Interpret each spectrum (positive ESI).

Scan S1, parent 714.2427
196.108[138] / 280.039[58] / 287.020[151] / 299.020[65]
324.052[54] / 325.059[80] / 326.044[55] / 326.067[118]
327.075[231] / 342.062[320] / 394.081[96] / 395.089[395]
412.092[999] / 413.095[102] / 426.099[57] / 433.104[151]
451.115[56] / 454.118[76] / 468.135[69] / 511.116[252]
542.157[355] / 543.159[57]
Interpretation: Not annotated. It comes off at 134 s.

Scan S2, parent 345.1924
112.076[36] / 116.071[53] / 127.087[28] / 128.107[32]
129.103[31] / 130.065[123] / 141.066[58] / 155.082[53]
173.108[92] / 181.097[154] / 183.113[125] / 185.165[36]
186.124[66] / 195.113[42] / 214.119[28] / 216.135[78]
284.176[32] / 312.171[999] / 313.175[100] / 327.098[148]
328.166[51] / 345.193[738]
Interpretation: Formula only (level 4): ion C18H25N4O3+; adduct uncertain. It comes off at 172 s.
Annotated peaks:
- 116.071 C5H10NO2+
- 130.065 C9H8N+
- 141.066 C6H9N2O2+
- 155.082 C7H11N2O2+
- 173.108 C11H13N2+
- 181.097 C9H13N2O2+
- 183.113 C9H15N2O2+
- 186.124 C8H16N3O2+
- 195.113 C10H15N2O2+
- 216.135 C9H18N3O3+
- 328.166 C18H22N3O3+ (NH3 lost)
- 345.193 C18H25N4O3+ precursor

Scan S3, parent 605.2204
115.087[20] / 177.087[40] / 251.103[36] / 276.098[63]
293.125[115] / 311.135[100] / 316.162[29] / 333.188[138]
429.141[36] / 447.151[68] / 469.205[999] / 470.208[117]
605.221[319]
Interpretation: Level 2: Mirubactin | C26H32N6O11 | [M+H]+ | N=C(N)NCCCC(NC(=O)c1cccc(O)c1O)C(=O)NC(CCCN(C=O)OC(=O)c1cccc(O)c1O)C(=O)O. Class: Organic acids and derivatives > Carboxylic acids and derivatives. It comes off at 172 s.
Annotated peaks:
- 115.087 C5H11N2O+
- 177.087 C6H13N2O4+
- 276.098 C13H14N3O4+
- 333.188 C12H25N6O5+
- 447.151 C20H23N4O8+
- 605.221 C26H33N6O11+ precursor

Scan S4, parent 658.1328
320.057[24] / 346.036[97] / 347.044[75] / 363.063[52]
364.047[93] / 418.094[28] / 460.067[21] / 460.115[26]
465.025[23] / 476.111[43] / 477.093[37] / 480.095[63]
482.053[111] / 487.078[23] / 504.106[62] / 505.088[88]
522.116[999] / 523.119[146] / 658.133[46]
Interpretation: No confident match or formula. It comes off at 173 s.

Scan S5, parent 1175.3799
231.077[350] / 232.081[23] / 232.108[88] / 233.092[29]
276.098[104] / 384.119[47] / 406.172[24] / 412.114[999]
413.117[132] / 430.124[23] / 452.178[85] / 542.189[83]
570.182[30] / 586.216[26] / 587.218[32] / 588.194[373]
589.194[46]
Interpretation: No annotation. It comes off at 174 s.

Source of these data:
Organism or sample type: Streptomyces sp.
Mass spectrometer: Q Exactive
Study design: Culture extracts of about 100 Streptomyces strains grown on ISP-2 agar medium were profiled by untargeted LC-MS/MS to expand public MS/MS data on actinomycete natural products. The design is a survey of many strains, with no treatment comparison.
Sample: time: 14 days; medium: ISP-2 agar; material: culture extract; extract: methanol; method: C18 reversed phase, positive mode DDA, Q Exactive
Dataset: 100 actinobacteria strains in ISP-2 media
